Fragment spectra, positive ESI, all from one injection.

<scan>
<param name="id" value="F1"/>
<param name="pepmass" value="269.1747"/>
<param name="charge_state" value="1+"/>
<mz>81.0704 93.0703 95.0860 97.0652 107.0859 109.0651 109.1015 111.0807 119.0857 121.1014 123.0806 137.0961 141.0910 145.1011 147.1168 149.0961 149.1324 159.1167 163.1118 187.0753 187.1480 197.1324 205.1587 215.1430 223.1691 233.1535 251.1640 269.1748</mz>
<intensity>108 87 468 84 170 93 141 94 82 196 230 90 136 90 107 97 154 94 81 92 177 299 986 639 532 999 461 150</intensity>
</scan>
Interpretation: Composition C15H25O4+; not identified further. Estimated probability 0.99. tR 7.9 min.
Assigned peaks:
81.0704 = C6H9+
93.0703 = C7H9+
95.0860 = C7H11+
97.0652 = C6H9O+
107.0859 = C8H11+
109.0651 = C7H9O+
109.1015 = C8H13+
111.0807 = C7H11O+
119.0857 = C9H11+
141.0910 = C8H13O2+
145.1011 = C11H13+
147.1168 = C11H15+
149.0961 = C10H13O+
149.1324 = C11H17+
159.1167 = C12H15+
163.1118 = C11H15O+
187.1480 = C14H19+ (CH6O4 lost)
197.1324 = C15H17+ (H8O4 lost)
205.1587 = C14H21O+ (CH2O2 + H2O lost)
215.1430 = C15H19O+ (3 H2O lost)
223.1691 = C14H23O2+ (CH2O2 lost)
233.1535 = C15H21O2+ (2 H2O lost)
251.1640 = C15H23O3+ (H2O lost)
269.1748 = C15H25O4+ (precursor)

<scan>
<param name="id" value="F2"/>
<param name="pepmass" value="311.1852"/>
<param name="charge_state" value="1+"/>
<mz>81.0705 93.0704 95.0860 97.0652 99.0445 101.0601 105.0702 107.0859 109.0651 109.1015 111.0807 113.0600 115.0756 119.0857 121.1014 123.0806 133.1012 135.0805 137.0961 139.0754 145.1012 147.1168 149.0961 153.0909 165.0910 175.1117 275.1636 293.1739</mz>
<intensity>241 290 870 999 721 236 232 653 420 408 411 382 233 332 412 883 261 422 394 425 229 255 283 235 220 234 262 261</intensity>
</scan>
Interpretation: Composition C17H27O5+; not identified further. Estimated probability 0.93. tR 7.9 min.
Assigned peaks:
81.0705 = C6H9+
93.0704 = C7H9+
95.0860 = C7H11+
97.0652 = C6H9O+
99.0445 = C5H7O2+
101.0601 = C5H9O2+
105.0702 = C8H9+
107.0859 = C8H11+
109.0651 = C7H9O+
109.1015 = C8H13+
111.0807 = C7H11O+
113.0600 = C6H9O2+
115.0756 = C6H11O2+
119.0857 = C9H11+
139.0754 = C8H11O2+
145.1012 = C11H13+
147.1168 = C11H15+
149.0961 = C10H13O+
153.0909 = C9H13O2+
165.0910 = C10H13O2+
175.1117 = C12H15O+

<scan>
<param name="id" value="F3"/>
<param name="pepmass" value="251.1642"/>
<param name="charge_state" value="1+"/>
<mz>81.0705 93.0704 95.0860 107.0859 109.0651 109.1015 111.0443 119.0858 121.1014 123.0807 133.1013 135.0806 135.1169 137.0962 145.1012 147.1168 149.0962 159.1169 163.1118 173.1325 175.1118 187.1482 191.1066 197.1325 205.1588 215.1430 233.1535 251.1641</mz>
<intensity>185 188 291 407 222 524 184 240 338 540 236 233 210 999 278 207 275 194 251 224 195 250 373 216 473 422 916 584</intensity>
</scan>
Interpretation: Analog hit: Damsin | C=C1C(=O)OC2C1CCC(C)C1CCC(=O)C12C | [M+H]+ | delta +2.0157 | +H2. So [M+H]+ of C15H22O3. The link is tentative. Possibly an in-source product of F1. tR 7.8 min.
Assigned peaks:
81.0705 = C6H9+
93.0704 = C7H9+
95.0860 = C7H11+
107.0859 = C8H11+
109.0651 = C7H9O+
109.1015 = C8H13+
119.0858 = C9H11+
145.1012 = C11H13+
147.1168 = C11H15+
149.0962 = C10H13O+
159.1169 = C12H15+ (C3H8O3 lost)
163.1118 = C11H15O+ (C4H8O2 lost)
173.1325 = C13H17+ (C2H6O3 lost)
175.1118 = C12H15O+ (C3H8O2 lost)
187.1482 = C14H19+ (CH2O2 + H2O lost)
191.1066 = C12H15O2+ (C3H8O lost)
197.1325 = C15H17+ (3 H2O lost)
205.1588 = C14H21O+ (CH2O2 lost)
215.1430 = C15H19O+ (2 H2O lost)
233.1535 = C15H21O2+ (H2O lost)
251.1641 = C15H23O3+ (precursor)

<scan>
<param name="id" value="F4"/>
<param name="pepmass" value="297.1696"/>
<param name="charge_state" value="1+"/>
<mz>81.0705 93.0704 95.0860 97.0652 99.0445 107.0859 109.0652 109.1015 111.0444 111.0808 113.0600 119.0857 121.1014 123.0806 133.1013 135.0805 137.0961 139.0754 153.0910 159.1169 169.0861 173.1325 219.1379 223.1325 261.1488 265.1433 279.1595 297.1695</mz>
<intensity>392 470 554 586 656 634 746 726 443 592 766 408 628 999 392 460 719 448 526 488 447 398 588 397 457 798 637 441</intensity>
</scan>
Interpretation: Composition C16H25O5+; not identified further. Estimated probability 0.97. tR 7.9 min.
Assigned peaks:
81.0705 = C6H9+
93.0704 = C7H9+
95.0860 = C7H11+
97.0652 = C6H9O+
99.0445 = C5H7O2+
107.0859 = C8H11+
109.0652 = C7H9O+
109.1015 = C8H13+
111.0444 = C6H7O2+
111.0808 = C7H11O+
113.0600 = C6H9O2+
119.0857 = C9H11+
139.0754 = C8H11O2+
153.0910 = C9H13O2+
159.1169 = C12H15+
169.0861 = C9H13O3+
173.1325 = C13H17+
219.1379 = C14H19O2+ (C2H6O3 lost)
261.1488 = C16H21O3+ (2 H2O lost)
265.1433 = C15H21O4+ (CH4O lost)
279.1595 = C16H23O4+ (H2O lost)
297.1695 = C16H25O5+ (precursor)

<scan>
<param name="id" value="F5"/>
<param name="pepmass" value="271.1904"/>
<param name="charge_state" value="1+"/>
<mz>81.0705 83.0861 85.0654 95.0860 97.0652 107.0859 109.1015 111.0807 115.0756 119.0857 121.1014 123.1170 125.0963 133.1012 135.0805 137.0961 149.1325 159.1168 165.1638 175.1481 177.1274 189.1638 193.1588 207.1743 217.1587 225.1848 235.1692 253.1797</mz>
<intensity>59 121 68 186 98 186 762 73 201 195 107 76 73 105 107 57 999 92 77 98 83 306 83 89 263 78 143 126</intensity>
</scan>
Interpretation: C15H27O4+; most likely C15H26O4 as [M+H]+. No structure assigned. Estimated probability 0.92. tR 7.8 min.
Assigned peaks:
81.0705 = C6H9+
83.0861 = C6H11+
85.0654 = C5H9O+
95.0860 = C7H11+
97.0652 = C6H9O+
107.0859 = C8H11+
109.1015 = C8H13+
111.0807 = C7H11O+
115.0756 = C6H11O2+
119.0857 = C9H11+
149.1325 = C11H17+
159.1168 = C12H15+
165.1638 = C12H21+
175.1481 = C13H19+ (C2H8O4 lost)
177.1274 = C12H17O+ (C3H10O3 lost)
189.1638 = C14H21+ (CH6O4 lost)
193.1588 = C13H21O+ (C2H6O3 lost)
207.1743 = C14H23O+ (CH2O2 + H2O lost)
217.1587 = C15H21O+ (3 H2O lost)
225.1848 = C14H25O2+ (CH2O2 lost)
235.1692 = C15H23O2+ (2 H2O lost)
253.1797 = C15H25O3+ (H2O lost)

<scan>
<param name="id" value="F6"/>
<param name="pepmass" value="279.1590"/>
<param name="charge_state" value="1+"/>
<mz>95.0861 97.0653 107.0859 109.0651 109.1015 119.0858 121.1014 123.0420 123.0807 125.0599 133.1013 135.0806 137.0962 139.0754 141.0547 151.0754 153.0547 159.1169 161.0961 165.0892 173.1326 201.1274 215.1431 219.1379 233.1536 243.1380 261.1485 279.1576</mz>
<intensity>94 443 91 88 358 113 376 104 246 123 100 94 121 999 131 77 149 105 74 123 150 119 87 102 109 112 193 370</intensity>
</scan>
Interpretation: Composition C16H23O4+; not identified further. Possibly formed in the source. Estimated probability 0.94. May be an in-source fragment of F4. tR 7.8 min.
Assigned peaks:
95.0861 = C7H11+
97.0653 = C6H9O+
107.0859 = C8H11+
109.0651 = C7H9O+
109.1015 = C8H13+
119.0858 = C9H11+
125.0599 = C7H9O2+
139.0754 = C8H11O2+
141.0547 = C7H9O3+
151.0754 = C9H11O2+
153.0547 = C8H9O3+
159.1169 = C12H15+
161.0961 = C11H13O+
173.1326 = C13H17+
201.1274 = C14H17O+ (C2H6O3 lost)
215.1431 = C15H19O+ (CH2O2 + H2O lost)
219.1379 = C14H19O2+ (C2H4O2 lost)
233.1536 = C15H21O2+ (CH2O2 lost)
243.1380 = C16H19O2+ (2 H2O lost)
261.1485 = C16H21O3+ (H2O lost)
279.1576 = C16H23O4+ (precursor)

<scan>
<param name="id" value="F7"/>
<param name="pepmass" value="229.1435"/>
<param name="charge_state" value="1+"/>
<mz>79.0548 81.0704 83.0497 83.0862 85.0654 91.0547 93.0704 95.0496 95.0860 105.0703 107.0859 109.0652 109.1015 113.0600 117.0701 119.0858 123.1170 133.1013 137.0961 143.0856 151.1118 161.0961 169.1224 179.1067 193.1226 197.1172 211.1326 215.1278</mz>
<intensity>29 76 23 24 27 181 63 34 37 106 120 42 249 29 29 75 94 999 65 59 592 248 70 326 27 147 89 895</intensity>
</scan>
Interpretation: C12H21O4+; most likely C12H20O4 as [M+H]+. No structure assigned. Estimated probability 0.99. tR 7.9 min.
Assigned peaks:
81.0704 = C6H9+
91.0547 = C7H7+
93.0704 = C7H9+
105.0703 = C8H9+
107.0859 = C8H11+
109.0652 = C7H9O+
109.1015 = C8H13+
119.0858 = C9H11+
143.0856 = C11H11+ (CH10O4 lost)
151.1118 = C10H15O+ (C2H6O3 lost)
161.0961 = C11H13O+ (CH8O3 lost)
169.1224 = C10H17O2+ (C2H4O2 lost)
179.1067 = C11H15O2+ (CH6O2 lost)
197.1172 = C11H17O3+ (CH4O lost)
211.1326 = C12H19O3+ (H2O lost)
215.1278 = C11H19O4+ (CH2 lost)

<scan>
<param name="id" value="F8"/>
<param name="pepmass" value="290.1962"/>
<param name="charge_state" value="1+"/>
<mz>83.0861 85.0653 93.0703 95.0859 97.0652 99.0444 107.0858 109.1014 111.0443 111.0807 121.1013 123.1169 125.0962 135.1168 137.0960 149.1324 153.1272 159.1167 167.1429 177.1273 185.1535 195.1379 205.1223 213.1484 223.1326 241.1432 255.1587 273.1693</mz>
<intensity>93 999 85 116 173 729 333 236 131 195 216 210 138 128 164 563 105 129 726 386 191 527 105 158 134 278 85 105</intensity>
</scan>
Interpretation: C14H28NO5+; most likely C14H24O5 as [M+NH4]+. No structure assigned. Estimated probability 0.98. tR 7.9 min.
Assigned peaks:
83.0861 = C6H11+
85.0653 = C5H9O+
93.0703 = C7H9+
95.0859 = C7H11+
97.0652 = C6H9O+
99.0444 = C5H7O2+
107.0858 = C8H11+
109.1014 = C8H13+
111.0443 = C6H7O2+
111.0807 = C7H11O+
149.1324 = C11H17+
153.1272 = C10H17O+
159.1167 = C12H15+
167.1429 = C11H19O+
177.1273 = C12H17O+
185.1535 = C11H21O2+
195.1379 = C12H19O2+ (C2H9NO3 lost)
205.1223 = C13H17O2+ (CH11NO3 lost)
213.1484 = C12H21O3+ (C2H7NO2 lost)
223.1326 = C13H19O3+ (CH9NO2 lost)
241.1432 = C13H21O4+ (CH7NO lost)

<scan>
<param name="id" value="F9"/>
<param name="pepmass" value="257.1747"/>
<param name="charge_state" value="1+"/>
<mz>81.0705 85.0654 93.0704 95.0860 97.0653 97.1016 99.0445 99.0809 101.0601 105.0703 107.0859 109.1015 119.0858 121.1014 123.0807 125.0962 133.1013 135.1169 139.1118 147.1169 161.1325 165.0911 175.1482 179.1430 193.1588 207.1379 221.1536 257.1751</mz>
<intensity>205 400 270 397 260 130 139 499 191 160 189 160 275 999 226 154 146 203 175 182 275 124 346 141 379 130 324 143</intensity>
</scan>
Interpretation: C14H25O4+; most likely C14H24O4 as [M+H]+. No structure assigned. Estimated probability 0.91. tR 7.8 min.
Assigned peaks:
81.0705 = C6H9+
85.0654 = C5H9O+
93.0704 = C7H9+
95.0860 = C7H11+
97.0653 = C6H9O+
97.1016 = C7H13+
99.0445 = C5H7O2+
99.0809 = C6H11O+
101.0601 = C5H9O2+
105.0703 = C8H9+
107.0859 = C8H11+
109.1015 = C8H13+
119.0858 = C9H11+
139.1118 = C9H15O+
147.1169 = C11H15+
161.1325 = C12H17+ (C2H8O4 lost)
175.1482 = C13H19+ (CH6O4 lost)
179.1430 = C12H19O+ (C2H6O3 lost)
193.1588 = C13H21O+ (CH2O2 + H2O lost)
207.1379 = C13H19O2+ (CH6O2 lost)
221.1536 = C14H21O2+ (2 H2O lost)
257.1751 = C14H25O4+ (precursor)

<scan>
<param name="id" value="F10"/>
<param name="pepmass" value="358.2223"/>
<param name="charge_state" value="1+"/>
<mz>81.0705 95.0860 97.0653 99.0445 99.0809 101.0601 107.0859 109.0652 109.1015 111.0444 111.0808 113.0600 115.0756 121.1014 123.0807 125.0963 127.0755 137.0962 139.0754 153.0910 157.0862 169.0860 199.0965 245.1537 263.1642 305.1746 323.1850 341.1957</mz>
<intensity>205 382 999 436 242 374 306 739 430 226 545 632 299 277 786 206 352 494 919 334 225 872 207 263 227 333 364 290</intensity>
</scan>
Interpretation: Composition C18H32NO6+; not identified further. Estimated probability 1.00. tR 7.9 min.
Assigned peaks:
81.0705 = C6H9+
95.0860 = C7H11+
97.0653 = C6H9O+
99.0445 = C5H7O2+
99.0809 = C6H11O+
101.0601 = C5H9O2+
107.0859 = C8H11+
109.0652 = C7H9O+
109.1015 = C8H13+
111.0444 = C6H7O2+
111.0808 = C7H11O+
113.0600 = C6H9O2+
115.0756 = C6H11O2+
127.0755 = C7H11O2+
139.0754 = C8H11O2+
153.0910 = C9H13O2+
157.0862 = C8H13O3+
169.0860 = C9H13O3+
199.0965 = C10H15O4+
245.1537 = C16H21O2+
263.1642 = C16H23O3+ (C2H9NO3 lost)

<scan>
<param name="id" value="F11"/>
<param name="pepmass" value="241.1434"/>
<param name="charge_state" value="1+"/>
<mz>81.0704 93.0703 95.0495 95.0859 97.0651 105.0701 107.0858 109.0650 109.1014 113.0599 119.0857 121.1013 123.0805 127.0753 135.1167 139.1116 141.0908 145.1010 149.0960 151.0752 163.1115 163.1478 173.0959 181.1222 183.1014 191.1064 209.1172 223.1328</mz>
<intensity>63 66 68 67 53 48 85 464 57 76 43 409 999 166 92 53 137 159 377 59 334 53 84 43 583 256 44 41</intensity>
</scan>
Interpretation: Composition C13H21O4+; not identified further. Estimated probability 1.00. tR 7.9 min.
Assigned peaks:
81.0704 = C6H9+
93.0703 = C7H9+
95.0495 = C6H7O+
95.0859 = C7H11+
97.0651 = C6H9O+
105.0701 = C8H9+
107.0858 = C8H11+
109.0650 = C7H9O+
109.1014 = C8H13+
113.0599 = C6H9O2+
119.0857 = C9H11+
127.0753 = C7H11O2+
139.1116 = C9H15O+
141.0908 = C8H13O2+
145.1010 = C11H13+ (C2H8O4 lost)
149.0960 = C10H13O+ (C3H8O3 lost)
151.0752 = C9H11O2+ (C4H10O2 lost)
163.1115 = C11H15O+ (C2H6O3 lost)
163.1478 = C12H19+ (CH2O4 lost)
173.0959 = C12H13O+ (CH8O3 lost)
181.1222 = C11H17O2+ (C2H4O2 lost)
183.1014 = C10H15O3+ (C3H6O lost)
191.1064 = C12H15O2+ (CH6O2 lost)
209.1172 = C12H17O3+ (CH4O lost)
223.1328 = C13H19O3+ (H2O lost)

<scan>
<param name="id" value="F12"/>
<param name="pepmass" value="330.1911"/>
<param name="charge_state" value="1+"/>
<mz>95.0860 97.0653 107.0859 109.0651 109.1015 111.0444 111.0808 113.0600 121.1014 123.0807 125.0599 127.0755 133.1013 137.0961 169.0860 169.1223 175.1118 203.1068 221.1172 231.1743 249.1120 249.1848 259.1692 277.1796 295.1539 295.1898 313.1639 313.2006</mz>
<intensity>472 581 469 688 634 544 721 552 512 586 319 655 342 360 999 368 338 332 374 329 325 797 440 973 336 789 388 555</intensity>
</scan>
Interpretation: C16H28NO6+; most likely C16H24O6 as [M+NH4]+. No structure assigned. Estimated probability 0.92. tR 7.8 min.
Assigned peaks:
95.0860 = C7H11+
97.0653 = C6H9O+
107.0859 = C8H11+
109.0651 = C7H9O+
109.1015 = C8H13+
111.0444 = C6H7O2+
111.0808 = C7H11O+
113.0600 = C6H9O2+
125.0599 = C7H9O2+
127.0755 = C7H11O2+
169.0860 = C9H13O3+
169.1223 = C10H17O2+
175.1118 = C12H15O+
203.1068 = C13H15O2+
221.1172 = C13H17O3+
249.1120 = C14H17O4+ (C2H11NO2 lost)

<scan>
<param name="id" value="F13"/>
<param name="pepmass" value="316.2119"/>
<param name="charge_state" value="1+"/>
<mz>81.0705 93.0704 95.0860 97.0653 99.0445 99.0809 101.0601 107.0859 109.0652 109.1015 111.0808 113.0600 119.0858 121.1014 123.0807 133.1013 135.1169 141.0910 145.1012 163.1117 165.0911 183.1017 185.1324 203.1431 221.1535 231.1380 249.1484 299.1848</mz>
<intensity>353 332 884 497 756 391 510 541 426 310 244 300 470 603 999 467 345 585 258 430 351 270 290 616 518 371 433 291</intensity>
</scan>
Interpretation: Composition C16H30NO5+; not identified further. Estimated probability 0.99. tR 7.8 min.
Assigned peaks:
81.0705 = C6H9+
93.0704 = C7H9+
95.0860 = C7H11+
97.0653 = C6H9O+
99.0445 = C5H7O2+
99.0809 = C6H11O+
101.0601 = C5H9O2+
107.0859 = C8H11+
109.0652 = C7H9O+
109.1015 = C8H13+
111.0808 = C7H11O+
113.0600 = C6H9O2+
119.0858 = C9H11+
141.0910 = C8H13O2+
145.1012 = C11H13+
163.1117 = C11H15O+
165.0911 = C10H13O2+
183.1017 = C10H15O3+
185.1324 = C14H17+
203.1431 = C14H19O+
221.1535 = C14H21O2+ (C2H9NO3 lost)
231.1380 = C15H19O2+ (CH11NO3 lost)
249.1484 = C15H21O3+ (CH9NO2 lost)

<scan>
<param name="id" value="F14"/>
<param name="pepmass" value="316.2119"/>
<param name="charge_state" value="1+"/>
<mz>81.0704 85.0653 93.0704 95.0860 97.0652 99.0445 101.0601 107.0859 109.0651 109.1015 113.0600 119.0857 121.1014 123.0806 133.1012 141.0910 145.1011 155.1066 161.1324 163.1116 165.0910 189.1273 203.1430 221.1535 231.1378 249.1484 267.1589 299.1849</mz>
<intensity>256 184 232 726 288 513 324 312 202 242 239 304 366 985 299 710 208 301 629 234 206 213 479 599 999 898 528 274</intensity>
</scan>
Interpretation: C16H30NO5+; most likely C16H26O5 as [M+NH4]+. No structure assigned. Estimated probability 0.98. tR 7.9 min.
Assigned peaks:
81.0704 = C6H9+
85.0653 = C5H9O+
93.0704 = C7H9+
95.0860 = C7H11+
97.0652 = C6H9O+
99.0445 = C5H7O2+
101.0601 = C5H9O2+
107.0859 = C8H11+
109.0651 = C7H9O+
109.1015 = C8H13+
113.0600 = C6H9O2+
119.0857 = C9H11+
141.0910 = C8H13O2+
145.1011 = C11H13+
155.1066 = C9H15O2+
161.1324 = C12H17+
163.1116 = C11H15O+
165.0910 = C10H13O2+
189.1273 = C13H17O+
203.1430 = C14H19O+
221.1535 = C14H21O2+ (C2H9NO3 lost)
231.1378 = C15H19O2+ (CH11NO3 lost)
249.1484 = C15H21O3+ (CH9NO2 lost)

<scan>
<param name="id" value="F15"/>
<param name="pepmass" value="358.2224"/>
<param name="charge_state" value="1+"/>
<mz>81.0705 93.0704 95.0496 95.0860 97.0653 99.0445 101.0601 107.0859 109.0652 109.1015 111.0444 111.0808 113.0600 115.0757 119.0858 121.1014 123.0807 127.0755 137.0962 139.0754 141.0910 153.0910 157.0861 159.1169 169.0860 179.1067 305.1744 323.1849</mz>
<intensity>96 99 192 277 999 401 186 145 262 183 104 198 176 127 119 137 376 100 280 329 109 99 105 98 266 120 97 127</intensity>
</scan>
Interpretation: Composition C18H32NO6+; not identified further. Estimated probability 1.00. tR 7.8 min.
Assigned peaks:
81.0705 = C6H9+
93.0704 = C7H9+
95.0496 = C6H7O+
95.0860 = C7H11+
97.0653 = C6H9O+
99.0445 = C5H7O2+
101.0601 = C5H9O2+
107.0859 = C8H11+
109.0652 = C7H9O+
109.1015 = C8H13+
111.0444 = C6H7O2+
111.0808 = C7H11O+
113.0600 = C6H9O2+
115.0757 = C6H11O2+
119.0858 = C9H11+
127.0755 = C7H11O2+
139.0754 = C8H11O2+
141.0910 = C8H13O2+
153.0910 = C9H13O2+
157.0861 = C8H13O3+
159.1169 = C12H15+
169.0860 = C9H13O3+
179.1067 = C11H15O2+

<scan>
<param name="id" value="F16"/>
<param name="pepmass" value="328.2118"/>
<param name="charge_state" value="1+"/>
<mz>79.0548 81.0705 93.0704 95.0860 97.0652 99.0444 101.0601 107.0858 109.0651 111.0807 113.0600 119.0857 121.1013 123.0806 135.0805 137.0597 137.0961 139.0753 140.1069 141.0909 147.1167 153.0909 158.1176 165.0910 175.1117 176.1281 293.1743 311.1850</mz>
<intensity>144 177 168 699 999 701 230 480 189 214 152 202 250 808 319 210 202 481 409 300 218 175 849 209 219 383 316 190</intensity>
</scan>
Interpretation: Composition C17H30NO5+; not identified further. Estimated probability 0.97. tR 7.9 min.
Assigned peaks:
79.0548 = C6H7+
81.0705 = C6H9+
93.0704 = C7H9+
95.0860 = C7H11+
97.0652 = C6H9O+
99.0444 = C5H7O2+
101.0601 = C5H9O2+
107.0858 = C8H11+
109.0651 = C7H9O+
111.0807 = C7H11O+
113.0600 = C6H9O2+
119.0857 = C9H11+
137.0597 = C8H9O2+
139.0753 = C8H11O2+
141.0909 = C8H13O2+
147.1167 = C11H15+
153.0909 = C9H13O2+
158.1176 = C8H16NO2+
165.0910 = C10H13O2+
175.1117 = C12H15O+
176.1281 = C8H18NO3+

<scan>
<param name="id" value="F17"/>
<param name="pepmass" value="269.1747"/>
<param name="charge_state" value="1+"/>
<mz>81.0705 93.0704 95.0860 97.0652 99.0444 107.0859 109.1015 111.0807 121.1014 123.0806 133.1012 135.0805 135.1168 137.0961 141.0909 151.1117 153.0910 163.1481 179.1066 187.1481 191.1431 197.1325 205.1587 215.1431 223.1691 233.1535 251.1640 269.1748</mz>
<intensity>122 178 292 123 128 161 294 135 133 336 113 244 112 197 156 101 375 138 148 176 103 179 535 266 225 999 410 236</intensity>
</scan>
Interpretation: Composition C15H25O4+; not identified further. Estimated probability 0.99. tR 7.8 min.
Assigned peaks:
81.0705 = C6H9+
93.0704 = C7H9+
95.0860 = C7H11+
97.0652 = C6H9O+
99.0444 = C5H7O2+
107.0859 = C8H11+
109.1015 = C8H13+
111.0807 = C7H11O+
141.0909 = C8H13O2+
151.1117 = C10H15O+
153.0910 = C9H13O2+
163.1481 = C12H19+
179.1066 = C11H15O2+ (C4H10O2 lost)
187.1481 = C14H19+ (CH6O4 lost)
191.1431 = C13H19O+ (C2H6O3 lost)
197.1325 = C15H17+ (H8O4 lost)
205.1587 = C14H21O+ (CH2O2 + H2O lost)
215.1431 = C15H19O+ (3 H2O lost)
223.1691 = C14H23O2+ (CH2O2 lost)
233.1535 = C15H21O2+ (2 H2O lost)
251.1640 = C15H23O3+ (H2O lost)
269.1748 = C15H25O4+ (precursor)

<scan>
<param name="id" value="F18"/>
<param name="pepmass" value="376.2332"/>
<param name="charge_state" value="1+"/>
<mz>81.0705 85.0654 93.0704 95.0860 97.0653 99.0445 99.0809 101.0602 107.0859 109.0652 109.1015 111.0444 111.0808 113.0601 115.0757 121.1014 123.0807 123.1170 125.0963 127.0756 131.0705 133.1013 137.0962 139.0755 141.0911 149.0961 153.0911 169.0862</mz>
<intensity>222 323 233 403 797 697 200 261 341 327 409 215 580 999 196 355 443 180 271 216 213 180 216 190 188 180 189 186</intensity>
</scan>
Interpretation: C18H34NO7+; most likely C18H30O7 as [M+NH4]+. No structure assigned. Estimated probability 0.91. tR 7.9 min.
Assigned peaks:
81.0705 = C6H9+
85.0654 = C5H9O+
93.0704 = C7H9+
95.0860 = C7H11+
97.0653 = C6H9O+
99.0445 = C5H7O2+
99.0809 = C6H11O+
101.0602 = C5H9O2+
107.0859 = C8H11+
109.0652 = C7H9O+
109.1015 = C8H13+
111.0444 = C6H7O2+
111.0808 = C7H11O+
113.0601 = C6H9O2+
115.0757 = C6H11O2+
127.0756 = C7H11O2+
131.0705 = C6H11O3+
139.0755 = C8H11O2+
141.0911 = C8H13O2+
149.0961 = C10H13O+
153.0911 = C9H13O2+
169.0862 = C9H13O3+

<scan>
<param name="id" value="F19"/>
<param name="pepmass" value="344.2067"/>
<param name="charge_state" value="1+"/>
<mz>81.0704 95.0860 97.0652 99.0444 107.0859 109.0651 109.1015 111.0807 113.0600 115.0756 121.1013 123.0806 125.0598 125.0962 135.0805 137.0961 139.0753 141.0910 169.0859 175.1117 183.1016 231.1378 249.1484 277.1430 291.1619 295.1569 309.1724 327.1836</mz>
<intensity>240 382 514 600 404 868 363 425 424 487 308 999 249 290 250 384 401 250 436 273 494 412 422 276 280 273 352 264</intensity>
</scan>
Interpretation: C17H30NO6+; most likely C17H26O6 as [M+NH4]+. No structure assigned. Estimated probability 0.88. tR 7.9 min.
Assigned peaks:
81.0704 = C6H9+
95.0860 = C7H11+
97.0652 = C6H9O+
99.0444 = C5H7O2+
107.0859 = C8H11+
109.0651 = C7H9O+
109.1015 = C8H13+
111.0807 = C7H11O+
113.0600 = C6H9O2+
115.0756 = C6H11O2+
125.0598 = C7H9O2+
139.0753 = C8H11O2+
141.0910 = C8H13O2+
169.0859 = C9H13O3+
175.1117 = C12H15O+
183.1016 = C10H15O3+
231.1378 = C15H19O2+
249.1484 = C15H21O3+ (C2H9NO3 lost)

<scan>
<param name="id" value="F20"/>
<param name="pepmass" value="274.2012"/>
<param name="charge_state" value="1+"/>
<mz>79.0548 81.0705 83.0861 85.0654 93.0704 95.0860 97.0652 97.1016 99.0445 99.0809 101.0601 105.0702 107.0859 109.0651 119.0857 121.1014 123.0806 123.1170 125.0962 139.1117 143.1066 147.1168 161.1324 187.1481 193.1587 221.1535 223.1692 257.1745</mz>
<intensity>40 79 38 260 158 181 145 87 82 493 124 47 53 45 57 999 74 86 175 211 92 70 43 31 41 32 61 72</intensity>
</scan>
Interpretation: Composition C14H28NO4+; not identified further. Estimated probability 0.98. tR 7.9 min.
Assigned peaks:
79.0548 = C6H7+
81.0705 = C6H9+
85.0654 = C5H9O+
93.0704 = C7H9+
95.0860 = C7H11+
97.0652 = C6H9O+
97.1016 = C7H13+
99.0445 = C5H7O2+
99.0809 = C6H11O+
101.0601 = C5H9O2+
105.0702 = C8H9+
107.0859 = C8H11+
109.0651 = C7H9O+
119.0857 = C9H11+
139.1117 = C9H15O+
143.1066 = C8H15O2+
147.1168 = C11H15+
161.1324 = C12H17+
193.1587 = C13H21O+ (CH7NO3 lost)

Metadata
Source given for the study: environmental samples
Mass spectrometer: Q Exactive
Extract: solid-phase extraction, PPL cartridge
Setting: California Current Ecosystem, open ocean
Material: seawater dissolved organic matter
Project: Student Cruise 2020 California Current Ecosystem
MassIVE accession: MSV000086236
